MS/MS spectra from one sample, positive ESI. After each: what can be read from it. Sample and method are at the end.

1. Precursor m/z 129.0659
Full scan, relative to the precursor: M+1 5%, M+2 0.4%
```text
[83.012:1000] <C4H3O2+>
[84.031:104]
[110.093:18]
[111.119:14]
```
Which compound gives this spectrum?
Ion formula C5H9N2O2+; adduct and structure open. Eluted at 6.4 min. CE 35.

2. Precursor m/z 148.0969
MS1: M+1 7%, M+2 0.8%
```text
[84.103:141]
[85.046:214]
[88.049:44]
[102.091:1000] <C5H12NO+>
[103.118:50]
[106.013:34]
[130.002:487]
[131.145:43]
```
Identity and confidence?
Ion formula C6H14NO3+; adduct and structure open. Eluted at 6.6 min. CE 35.

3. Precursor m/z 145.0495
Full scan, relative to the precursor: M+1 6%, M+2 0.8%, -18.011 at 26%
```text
[75.014:40]
[85.017:24]
[99.053:394]
[117.067:19]
[127.040:1000] <C6H7O3+>
```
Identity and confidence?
Ion formula C6H9O4+; adduct and structure open. Eluted at 7.4 min. CE 35.

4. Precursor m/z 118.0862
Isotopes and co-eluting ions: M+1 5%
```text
[72.082:1000] <C4H10N+>
[73.086:16]
[99.080:11]
```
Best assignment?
Ion formula C5H12NO2+; adduct and structure open. Eluted at 8.0 min. CE 35.

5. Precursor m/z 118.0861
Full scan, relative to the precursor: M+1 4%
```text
[72.044:1000] <C3H6NO+>
[74.052:11]
[100.085:11]
```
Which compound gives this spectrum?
Ion formula C5H12NO2+; adduct and structure open. Eluted at 8.1 min. CE 35.

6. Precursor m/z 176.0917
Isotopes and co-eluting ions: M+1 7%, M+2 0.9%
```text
[70.069:19]
[130.085:1000] <C6H12NO2+>
[131.133:38]
[133.982:21]
[135.011:13]
[158.082:19]
```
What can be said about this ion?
Ion C7H14NO4+, likely [M+H]+ of C7H13NO4; structure open. Likely class: Carboxylic acids and derivatives. Eluted at 12.2 min. CE 35.
Candidates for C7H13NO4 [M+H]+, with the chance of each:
- 19% 2-(dimethylamino)pentanedioic acid, CN(C)C(CCC(=O)O)C(=O)O
- 3% 2-(ethylamino)pentanedioic acid, CCNC(CCC(=O)O)C(=O)O
- 78% not listed

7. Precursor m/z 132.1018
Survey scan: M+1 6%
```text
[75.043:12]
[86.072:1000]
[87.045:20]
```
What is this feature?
Ion formula C6H14NO2+; adduct and structure open. Eluted at 12.4 min. CE 35.

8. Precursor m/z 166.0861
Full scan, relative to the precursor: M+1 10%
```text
[120.080:1000] <C8H10N+>
[121.080:70]
[149.008:46]
```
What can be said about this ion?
Ion formula C9H12NO2+; adduct and structure open. Eluted at 14.7 min. CE 35.
Candidates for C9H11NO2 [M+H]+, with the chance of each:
- 17% Phenylalanine, NC(Cc1ccccc1)C(=O)O
- 83% not listed

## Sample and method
Listed for the study as a whole: Jatropha curcas, blank sample
Instrument: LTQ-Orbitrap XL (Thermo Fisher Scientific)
Run details: isolate: KDRI2022_SE15_JC0001; dev stage: stage 1 (female flower-buds); organism: Jatropha curcas; tissue: fruit
Project: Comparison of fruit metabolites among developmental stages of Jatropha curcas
